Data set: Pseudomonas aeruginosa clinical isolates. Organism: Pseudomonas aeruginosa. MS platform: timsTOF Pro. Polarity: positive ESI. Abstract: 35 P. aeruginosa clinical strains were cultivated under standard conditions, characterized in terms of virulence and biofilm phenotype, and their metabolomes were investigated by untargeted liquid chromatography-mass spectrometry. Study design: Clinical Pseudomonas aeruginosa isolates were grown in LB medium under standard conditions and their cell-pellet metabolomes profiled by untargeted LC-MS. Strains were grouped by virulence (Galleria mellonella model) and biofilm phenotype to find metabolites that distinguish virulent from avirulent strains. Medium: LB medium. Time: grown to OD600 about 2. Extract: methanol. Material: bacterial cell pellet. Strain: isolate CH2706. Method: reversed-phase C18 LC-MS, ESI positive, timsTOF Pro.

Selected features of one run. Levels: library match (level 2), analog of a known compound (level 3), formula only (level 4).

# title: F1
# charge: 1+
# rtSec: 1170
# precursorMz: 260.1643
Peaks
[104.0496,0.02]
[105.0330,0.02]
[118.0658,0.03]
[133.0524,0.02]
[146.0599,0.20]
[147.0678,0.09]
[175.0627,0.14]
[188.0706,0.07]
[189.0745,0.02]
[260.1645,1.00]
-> Level 3: C16H21NO2 | [M+H]+ | 2-heptyl-3-hydroxy-4(1H)-Quinolone or isomer | CCCCCCCc1[nH]c2ccccc2c(=O)c1O.
Peak assignments: 260.1645: C16H22NO2+ (precursor); 188.0706: C11H10NO2+ (loss of C5H12); 175.0627: C10H9NO2+•; 147.0678: C9H9NO+•; 146.0599: C9H8NO+; 133.0524: C8H7NO+•; 118.0658: C8H8N+; 104.0496: C7H6N+

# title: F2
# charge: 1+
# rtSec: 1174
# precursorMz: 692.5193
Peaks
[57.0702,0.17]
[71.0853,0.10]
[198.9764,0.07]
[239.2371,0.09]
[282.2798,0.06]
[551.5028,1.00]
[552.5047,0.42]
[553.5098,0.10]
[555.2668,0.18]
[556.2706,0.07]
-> Fragments are those of a phosphatidylethanolamine. Mass fits PE 32:0, C37H74NO8P, as [M+H]+. Only the total of carbons and double bonds is known.
Peak assignments: 551.5028: C35H67O4+; 282.2798: C18H36NO+; 239.2371: C16H31O+; 71.0853: C5H11+; 57.0702: C4H9+

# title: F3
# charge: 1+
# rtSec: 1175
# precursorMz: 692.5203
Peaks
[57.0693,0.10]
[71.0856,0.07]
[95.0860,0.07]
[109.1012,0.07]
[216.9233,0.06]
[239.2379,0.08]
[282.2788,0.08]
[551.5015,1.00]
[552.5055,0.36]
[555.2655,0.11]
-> Level 3: PE 32:0 | C37H74NO8P | [M+H]+. Sum composition; the individual chains are not resolved.
Peak assignments: 282.2788: C18H36NO+; 239.2379: C16H31O+; 109.1012: C8H13+; 95.0860: C7H11+; 71.0856: C5H11+; 57.0693: C4H9+

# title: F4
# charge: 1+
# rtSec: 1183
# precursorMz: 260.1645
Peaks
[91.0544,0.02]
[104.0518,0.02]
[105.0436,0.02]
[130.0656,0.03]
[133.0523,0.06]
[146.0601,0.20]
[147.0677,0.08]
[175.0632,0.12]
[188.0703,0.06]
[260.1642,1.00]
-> [M+H]+ of C16H21NO2. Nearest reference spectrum 2-heptyl-3-hydroxy-4(1H)-Quinolone, CCCCCCCc1[nH]c2ccccc2c(=O)c1O; the fit is partial, so an isomer is as likely.
Peak assignments: 260.1642: C16H22NO2+ (precursor); 188.0703: C11H10NO2+ (loss of C5H12); 175.0632: C10H9NO2+•; 147.0677: C9H9NO+•; 146.0601: C9H8NO+; 133.0523: C8H7NO+•; 130.0656: C9H8N+

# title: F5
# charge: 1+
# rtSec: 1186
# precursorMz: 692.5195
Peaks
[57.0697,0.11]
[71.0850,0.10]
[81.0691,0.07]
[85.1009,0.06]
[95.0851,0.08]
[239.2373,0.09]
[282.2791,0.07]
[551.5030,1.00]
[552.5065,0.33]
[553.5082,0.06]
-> [M+H]+ of PE 32:0, C37H74NO8P (rule-based lipid annotation).
Peak assignments: 551.5030: C35H67O4+; 282.2791: C18H36NO+; 239.2373: C16H31O+; 95.0851: C7H11+; 85.1009: C6H13+; 81.0691: C6H9+; 71.0850: C5H11+; 57.0697: C4H9+

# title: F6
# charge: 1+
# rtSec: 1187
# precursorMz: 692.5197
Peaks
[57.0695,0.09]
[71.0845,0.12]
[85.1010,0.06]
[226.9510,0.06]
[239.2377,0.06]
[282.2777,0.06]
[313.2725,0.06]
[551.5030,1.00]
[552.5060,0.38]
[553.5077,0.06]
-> [M+H]+ of PE 32:0, C37H74NO8P (rule-based lipid annotation).
Peak assignments: 551.5030: C35H67O4+; 239.2377: C16H31O+; 85.1010: C6H13+; 57.0695: C4H9+

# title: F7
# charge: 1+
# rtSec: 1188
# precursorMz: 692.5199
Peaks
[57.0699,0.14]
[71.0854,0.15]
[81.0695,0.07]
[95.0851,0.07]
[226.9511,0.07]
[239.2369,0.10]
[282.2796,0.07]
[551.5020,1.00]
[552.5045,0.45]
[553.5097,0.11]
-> phosphatidylethanolamine; PE 32:0; C37H74NO8P; [M+H]+. Sum composition; the individual chains are not resolved.
Peak assignments: 551.5020: C35H67O4+; 282.2796: C18H36NO+; 239.2369: C16H31O+; 95.0851: C7H11+; 81.0695: C6H9+; 71.0854: C5H11+; 57.0699: C4H9+

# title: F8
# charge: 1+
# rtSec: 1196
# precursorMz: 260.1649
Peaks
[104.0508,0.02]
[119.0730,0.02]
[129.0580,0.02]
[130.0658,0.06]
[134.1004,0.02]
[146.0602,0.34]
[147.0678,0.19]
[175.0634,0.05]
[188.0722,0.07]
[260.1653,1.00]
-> [M+H]+ of C16H21NO2. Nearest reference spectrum 2-heptyl-3-hydroxy-4(1H)-Quinolone, c1cccc2[nH]c(CCCCCCC)c(O)c(=O)c12; the fit is partial, so an isomer is as likely.
Peak assignments: 260.1653: C16H22NO2+ (precursor); 175.0634: C10H9NO2+•; 147.0678: C9H9NO+•; 146.0602: C9H8NO+; 130.0658: C9H8N+

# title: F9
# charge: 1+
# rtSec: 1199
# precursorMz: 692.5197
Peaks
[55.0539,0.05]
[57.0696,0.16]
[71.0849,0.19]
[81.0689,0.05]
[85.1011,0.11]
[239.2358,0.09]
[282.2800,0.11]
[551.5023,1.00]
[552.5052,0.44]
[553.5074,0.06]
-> phosphatidylethanolamine; PE 32:0; C37H74NO8P; [M+H]+.
Peak assignments: 551.5023: C35H67O4+; 282.2800: C18H36NO+; 85.1011: C6H13+; 71.0849: C5H11+; 57.0696: C4H9+; 55.0539: C4H7+

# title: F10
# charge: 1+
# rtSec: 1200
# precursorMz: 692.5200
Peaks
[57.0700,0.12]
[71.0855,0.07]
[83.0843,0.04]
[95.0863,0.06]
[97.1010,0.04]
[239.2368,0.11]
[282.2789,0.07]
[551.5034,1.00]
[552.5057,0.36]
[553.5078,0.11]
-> Lipid: PE 32:0 (C37H74NO8P, [M+H]+).
Peak assignments: 551.5034: C35H67O4+; 282.2789: C18H36NO+; 239.2368: C16H31O+; 95.0863: C7H11+; 71.0855: C5H11+; 57.0700: C4H9+

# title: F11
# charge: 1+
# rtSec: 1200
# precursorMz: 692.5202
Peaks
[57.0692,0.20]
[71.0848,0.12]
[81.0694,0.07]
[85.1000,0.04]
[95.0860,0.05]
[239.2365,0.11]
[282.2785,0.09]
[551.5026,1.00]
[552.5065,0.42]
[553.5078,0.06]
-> Lipid: PE 32:0 (C37H74NO8P, [M+H]+).
Peak assignments: 551.5026: C35H67O4+; 282.2785: C18H36NO+; 239.2365: C16H31O+; 95.0860: C7H11+; 81.0694: C6H9+; 71.0848: C5H11+; 57.0692: C4H9+

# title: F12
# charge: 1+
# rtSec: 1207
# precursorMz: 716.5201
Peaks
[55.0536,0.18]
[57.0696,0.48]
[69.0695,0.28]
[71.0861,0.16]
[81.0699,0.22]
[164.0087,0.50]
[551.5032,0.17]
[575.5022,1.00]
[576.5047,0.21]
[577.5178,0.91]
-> Level 3: PE 34:2 | C39H74NO8P | [M+H]+. Sum composition; the individual chains are not resolved.
Peak assignments: 577.5178: C37H69O4+; 575.5022: C37H67O4+; 551.5032: C35H67O4+; 81.0699: C6H9+; 71.0861: C5H11+; 69.0695: C5H9+; 57.0696: C4H9+; 55.0536: C4H7+

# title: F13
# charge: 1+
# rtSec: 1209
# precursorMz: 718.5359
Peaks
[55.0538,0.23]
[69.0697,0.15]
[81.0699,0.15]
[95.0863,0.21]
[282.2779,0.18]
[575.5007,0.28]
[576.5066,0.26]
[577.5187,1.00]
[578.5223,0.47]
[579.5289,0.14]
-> PE 34:1, C39H76NO8P, [M+H]+; phosphatidylethanolamine by its class-specific fragments.
Peak assignments: 577.5187: C37H69O4+; 95.0863: C7H11+; 81.0699: C6H9+; 69.0697: C5H9+; 55.0538: C4H7+

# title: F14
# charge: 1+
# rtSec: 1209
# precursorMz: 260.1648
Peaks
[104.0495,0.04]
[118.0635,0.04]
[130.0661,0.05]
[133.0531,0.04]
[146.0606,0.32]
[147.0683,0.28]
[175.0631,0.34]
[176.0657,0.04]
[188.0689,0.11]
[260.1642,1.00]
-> C16H21NO2, seen as [M+H]+. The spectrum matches 2-heptyl-3-hydroxy-4(1H)-Quinolone, CCCCCCCc1[nH]c2ccccc2c(=O)c1O (MSI level 2).
Peak assignments: 260.1642: C16H22NO2+ (precursor); 175.0631: C10H9NO2+•; 147.0683: C9H9NO+•; 146.0606: C9H8NO+; 133.0531: C8H7NO+•; 130.0661: C9H8N+; 104.0495: C7H6N+

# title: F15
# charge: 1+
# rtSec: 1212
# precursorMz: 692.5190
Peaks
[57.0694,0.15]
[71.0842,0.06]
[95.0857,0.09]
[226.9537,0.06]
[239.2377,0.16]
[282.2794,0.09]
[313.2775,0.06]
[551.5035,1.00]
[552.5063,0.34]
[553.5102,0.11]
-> The ion is C37H75NO8P+. Likely class: Glycerophospholipids. (p = 1.00).
Peak assignments: 551.5035: C35H67O4+; 282.2794: C18H36NO+; 239.2377: C16H31O+; 95.0857: C7H11+; 57.0694: C4H9+

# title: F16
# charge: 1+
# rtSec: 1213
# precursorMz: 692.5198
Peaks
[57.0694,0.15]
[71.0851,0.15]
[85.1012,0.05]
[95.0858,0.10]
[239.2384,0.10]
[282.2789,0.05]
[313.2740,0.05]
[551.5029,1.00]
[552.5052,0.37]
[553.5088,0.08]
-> phosphatidylethanolamine; PE 32:0; C37H74NO8P; [M+H]+.
Peak assignments: 551.5029: C35H67O4+; 313.2740: C19H37O3+; 282.2789: C18H36NO+; 95.0858: C7H11+; 85.1012: C6H13+; 71.0851: C5H11+; 57.0694: C4H9+

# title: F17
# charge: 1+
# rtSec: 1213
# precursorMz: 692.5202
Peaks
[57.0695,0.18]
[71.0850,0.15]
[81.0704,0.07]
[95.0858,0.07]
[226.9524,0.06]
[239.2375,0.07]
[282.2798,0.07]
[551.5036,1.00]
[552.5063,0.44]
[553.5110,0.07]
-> Fragments are those of a phosphatidylethanolamine. Mass fits PE 32:0, C37H74NO8P, as [M+H]+. Sum composition; the individual chains are not resolved.
Peak assignments: 551.5036: C35H67O4+; 282.2798: C18H36NO+; 239.2375: C16H31O+; 95.0858: C7H11+; 81.0704: C6H9+; 71.0850: C5H11+; 57.0695: C4H9+

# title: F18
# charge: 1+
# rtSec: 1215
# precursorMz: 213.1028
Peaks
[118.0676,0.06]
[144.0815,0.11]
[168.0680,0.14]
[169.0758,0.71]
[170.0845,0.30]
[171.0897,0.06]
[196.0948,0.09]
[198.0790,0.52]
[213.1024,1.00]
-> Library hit: Harmine; C13H12N2O; [M+H]+; COc1ccc2c(c1)[nH]c1c(C)nccc12.
Peak assignments: 213.1024: C13H13N2O+ (precursor); 198.0790: C12H10N2O+•; 170.0845: C11H10N2+•; 169.0758: C11H9N2+ (loss of C2H4O); 168.0680: C11H8N2+•; 144.0815: C10H10N+ (loss of C3H3NO)

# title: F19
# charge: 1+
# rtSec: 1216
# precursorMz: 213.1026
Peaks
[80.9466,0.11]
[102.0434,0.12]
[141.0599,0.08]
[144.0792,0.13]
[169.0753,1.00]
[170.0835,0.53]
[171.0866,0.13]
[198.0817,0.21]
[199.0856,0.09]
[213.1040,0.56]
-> Harmine, C13H12N2O, [M+H]+, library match (level 2). SMILES COc1ccc2c(c1)[nH]c1c(C)nccc12.
Peak assignments: 213.1040: C13H13N2O+ (precursor); 170.0835: C11H10N2+•; 169.0753: C11H9N2+ (loss of C2H4O)

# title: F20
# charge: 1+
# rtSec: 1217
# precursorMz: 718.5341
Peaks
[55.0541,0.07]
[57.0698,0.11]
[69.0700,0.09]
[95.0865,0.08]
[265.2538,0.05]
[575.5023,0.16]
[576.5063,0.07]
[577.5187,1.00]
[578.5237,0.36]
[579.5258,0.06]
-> The ion is C39H77NO8P+. (p = 1.00).
Peak assignments: 577.5187: C37H69O4+; 575.5023: C37H67O4+; 265.2538: C18H33O+; 95.0865: C7H11+; 69.0700: C5H9+; 57.0698: C4H9+; 55.0541: C4H7+

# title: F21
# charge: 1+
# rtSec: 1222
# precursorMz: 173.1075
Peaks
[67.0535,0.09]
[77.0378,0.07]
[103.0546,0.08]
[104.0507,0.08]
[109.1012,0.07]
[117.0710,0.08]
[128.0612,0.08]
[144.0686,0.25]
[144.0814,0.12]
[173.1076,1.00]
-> The ion is C11H13N2+. (p = 0.94).
Peak assignments: 173.1076: C11H13N2+ (precursor); 144.0814: C10H10N+ (loss of CH3N); 144.0686: C9H8N2+•; 103.0546: C8H7+ (loss of C3H6N2); 77.0378: C6H5+ (loss of C5H8N2); 67.0535: C5H7+

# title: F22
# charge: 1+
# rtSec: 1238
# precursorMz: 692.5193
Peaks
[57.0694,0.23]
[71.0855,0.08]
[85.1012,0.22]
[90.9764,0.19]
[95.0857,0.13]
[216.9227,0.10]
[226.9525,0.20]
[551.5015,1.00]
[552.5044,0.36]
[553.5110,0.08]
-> phosphatidylethanolamine; PE 32:0; C37H74NO8P; [M+H]+.
Peak assignments: 95.0857: C7H11+; 85.1012: C6H13+; 71.0855: C5H11+; 57.0694: C4H9+

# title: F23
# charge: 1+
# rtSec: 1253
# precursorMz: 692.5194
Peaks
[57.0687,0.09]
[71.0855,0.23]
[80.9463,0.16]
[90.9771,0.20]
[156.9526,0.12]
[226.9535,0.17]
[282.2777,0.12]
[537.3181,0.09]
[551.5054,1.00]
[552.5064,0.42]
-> PE 32:0, C37H74NO8P, [M+H]+; phosphatidylethanolamine by its class-specific fragments.
Peak assignments: 551.5054: C35H67O4+; 156.9526: CH2O7P+; 71.0855: C5H11+

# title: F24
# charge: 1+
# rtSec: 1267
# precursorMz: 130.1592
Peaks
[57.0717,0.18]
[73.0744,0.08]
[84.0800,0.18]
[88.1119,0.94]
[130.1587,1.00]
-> The ion is C8H20N+. Likely class: Organonitrogen compounds. (p = 1.00).
Peak assignments: 130.1587: C8H20N+ (precursor); 88.1119: C5H14N+ (loss of C3H6)

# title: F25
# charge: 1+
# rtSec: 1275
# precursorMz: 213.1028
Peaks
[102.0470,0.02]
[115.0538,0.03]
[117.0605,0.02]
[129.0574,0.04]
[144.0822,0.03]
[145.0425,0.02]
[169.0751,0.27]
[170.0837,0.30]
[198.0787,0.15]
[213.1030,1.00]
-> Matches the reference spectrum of Harmine. Formula C13H12N2O, ion [M+H]+, structure c12cc(OC)ccc1c1ccnc(C)c1[nH]2.
Peak assignments: 213.1030: C13H13N2O+ (precursor); 198.0787: C12H10N2O+•; 170.0837: C11H10N2+•; 115.0538: C9H7+ (loss of C4H6N2O)

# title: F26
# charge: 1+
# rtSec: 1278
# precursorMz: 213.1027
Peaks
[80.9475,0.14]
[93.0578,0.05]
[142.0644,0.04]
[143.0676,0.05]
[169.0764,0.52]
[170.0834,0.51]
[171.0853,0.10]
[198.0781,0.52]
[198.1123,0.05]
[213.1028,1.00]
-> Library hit: Harmine; C13H12N2O; [M+H]+; COc1ccc2c(c1)[nH]c1c(C)nccc12.
Peak assignments: 213.1028: C13H13N2O+ (precursor); 198.0781: C12H10N2O+•; 170.0834: C11H10N2+•; 169.0764: C11H9N2+ (loss of C2H4O); 142.0644: C10H8N+ (loss of C3H5NO)

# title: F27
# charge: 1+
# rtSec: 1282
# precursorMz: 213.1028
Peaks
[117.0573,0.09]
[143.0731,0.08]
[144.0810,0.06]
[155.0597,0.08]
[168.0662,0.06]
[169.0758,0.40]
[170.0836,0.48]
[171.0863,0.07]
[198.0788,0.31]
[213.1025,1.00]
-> C13H12N2O, [M+H]+: Harmine or an isomer (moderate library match). COc1ccc2c(c1)[nH]c1c(C)nccc12.
Peak assignments: 213.1025: C13H13N2O+ (precursor); 198.0788: C12H10N2O+•; 170.0836: C11H10N2+•; 169.0758: C11H9N2+ (loss of C2H4O); 155.0597: C10H7N2+ (loss of C3H6O); 144.0810: C10H10N+ (loss of C3H3NO); 143.0731: C10H9N+•

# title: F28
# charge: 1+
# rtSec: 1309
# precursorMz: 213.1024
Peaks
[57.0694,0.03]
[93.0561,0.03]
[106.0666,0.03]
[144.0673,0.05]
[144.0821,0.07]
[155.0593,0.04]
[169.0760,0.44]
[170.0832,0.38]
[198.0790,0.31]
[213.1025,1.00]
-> [M+H]+, C13H12N2O, COc1ccc2c(c1)[nH]c1c(C)nccc12, Harmine [level 2].
Peak assignments: 213.1025: C13H13N2O+ (precursor); 198.0790: C12H10N2O+•; 170.0832: C11H10N2+•; 169.0760: C11H9N2+ (loss of C2H4O)

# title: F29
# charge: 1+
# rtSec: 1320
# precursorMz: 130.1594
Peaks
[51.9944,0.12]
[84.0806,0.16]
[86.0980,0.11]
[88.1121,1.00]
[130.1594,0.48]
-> The ion is C8H20N+. (p = 1.00).
Peak assignments: 130.1594: C8H20N+ (precursor); 88.1121: C5H14N+ (loss of C3H6)

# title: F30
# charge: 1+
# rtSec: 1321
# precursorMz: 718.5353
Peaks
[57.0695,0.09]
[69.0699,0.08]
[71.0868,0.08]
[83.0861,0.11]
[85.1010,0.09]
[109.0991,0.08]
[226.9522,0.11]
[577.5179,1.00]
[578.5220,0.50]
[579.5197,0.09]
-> Lipid: PE 34:1 (C39H76NO8P, [M+H]+).
Peak assignments: 577.5179: C37H69O4+; 85.1010: C6H13+; 83.0861: C6H11+; 69.0699: C5H9+; 57.0695: C4H9+

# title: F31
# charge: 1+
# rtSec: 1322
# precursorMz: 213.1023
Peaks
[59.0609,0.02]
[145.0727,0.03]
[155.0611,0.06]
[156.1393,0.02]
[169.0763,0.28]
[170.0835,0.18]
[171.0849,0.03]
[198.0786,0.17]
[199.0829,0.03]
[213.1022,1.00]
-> Neutral formula C13H12N2O ([M+H]+); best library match Harmine, SMILES c1(OC)ccc2c(c1)[nH]c1c(C)nccc12.
Peak assignments: 213.1022: C13H13N2O+ (precursor); 198.0786: C12H10N2O+•; 170.0835: C11H10N2+•; 169.0763: C11H9N2+ (loss of C2H4O); 155.0611: C10H7N2+ (loss of C3H6O)

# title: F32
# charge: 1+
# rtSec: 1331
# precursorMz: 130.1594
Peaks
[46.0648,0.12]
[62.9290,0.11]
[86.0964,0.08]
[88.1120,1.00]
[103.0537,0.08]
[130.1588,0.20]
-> The ion is C8H20N+. (p = 1.00).
Peak assignments: 130.1588: C8H20N+ (precursor); 88.1120: C5H14N+ (loss of C3H6); 86.0964: C5H12N+ (loss of C3H8); 46.0648: C2H8N+ (loss of C6H12)

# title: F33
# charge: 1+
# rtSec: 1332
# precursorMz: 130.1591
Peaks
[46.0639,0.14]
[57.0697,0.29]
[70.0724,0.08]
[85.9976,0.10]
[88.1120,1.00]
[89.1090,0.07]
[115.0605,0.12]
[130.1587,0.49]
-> The ion is C8H20N+. (p = 1.00).
Peak assignments: 130.1587: C8H20N+ (precursor); 88.1120: C5H14N+ (loss of C3H6); 57.0697: C4H9+ (loss of C4H11N)

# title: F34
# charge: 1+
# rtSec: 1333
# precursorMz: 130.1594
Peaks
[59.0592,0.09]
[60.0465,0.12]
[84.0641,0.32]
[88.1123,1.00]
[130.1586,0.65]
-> The ion is C8H20N+. Likely class: Organonitrogen compounds. (p = 0.92).
Peak assignments: 130.1586: C8H20N+ (precursor); 88.1123: C5H14N+ (loss of C3H6)

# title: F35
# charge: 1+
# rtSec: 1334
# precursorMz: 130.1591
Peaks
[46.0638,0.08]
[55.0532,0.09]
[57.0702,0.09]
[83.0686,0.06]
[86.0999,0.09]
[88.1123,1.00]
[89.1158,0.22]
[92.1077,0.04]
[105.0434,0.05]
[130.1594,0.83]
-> The ion is C8H20N+. (p = 1.00).
Peak assignments: 130.1594: C8H20N+ (precursor); 88.1123: C5H14N+ (loss of C3H6); 57.0702: C4H9+ (loss of C4H11N)

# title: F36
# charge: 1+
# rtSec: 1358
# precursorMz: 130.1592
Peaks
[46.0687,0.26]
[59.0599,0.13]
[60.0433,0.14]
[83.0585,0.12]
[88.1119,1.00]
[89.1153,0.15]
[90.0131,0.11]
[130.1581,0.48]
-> The ion is C8H20N+. Likely class: Organonitrogen compounds. (p = 0.99).
Peak assignments: 130.1581: C8H20N+ (precursor); 88.1119: C5H14N+ (loss of C3H6)

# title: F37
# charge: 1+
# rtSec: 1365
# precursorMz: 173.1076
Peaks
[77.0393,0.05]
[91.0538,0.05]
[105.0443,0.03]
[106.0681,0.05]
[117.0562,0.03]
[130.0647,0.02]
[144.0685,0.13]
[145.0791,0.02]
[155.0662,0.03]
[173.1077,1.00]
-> The ion is C11H13N2+. (p = 0.99).
Peak assignments: 144.0685: C9H8N2+•; 130.0647: C9H8N+ (loss of C2H5N); 105.0443: C6H5N2+ (loss of C5H8); 91.0538: C7H7+ (loss of C4H6N2); 77.0393: C6H5+ (loss of C5H8N2)

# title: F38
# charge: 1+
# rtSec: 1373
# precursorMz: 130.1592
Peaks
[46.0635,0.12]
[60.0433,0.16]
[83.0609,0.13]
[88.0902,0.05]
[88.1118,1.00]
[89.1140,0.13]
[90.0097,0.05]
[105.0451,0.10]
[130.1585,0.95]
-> The ion is C8H20N+. (p = 0.99).
Peak assignments: 130.1585: C8H20N+ (precursor); 88.1118: C5H14N+ (loss of C3H6)
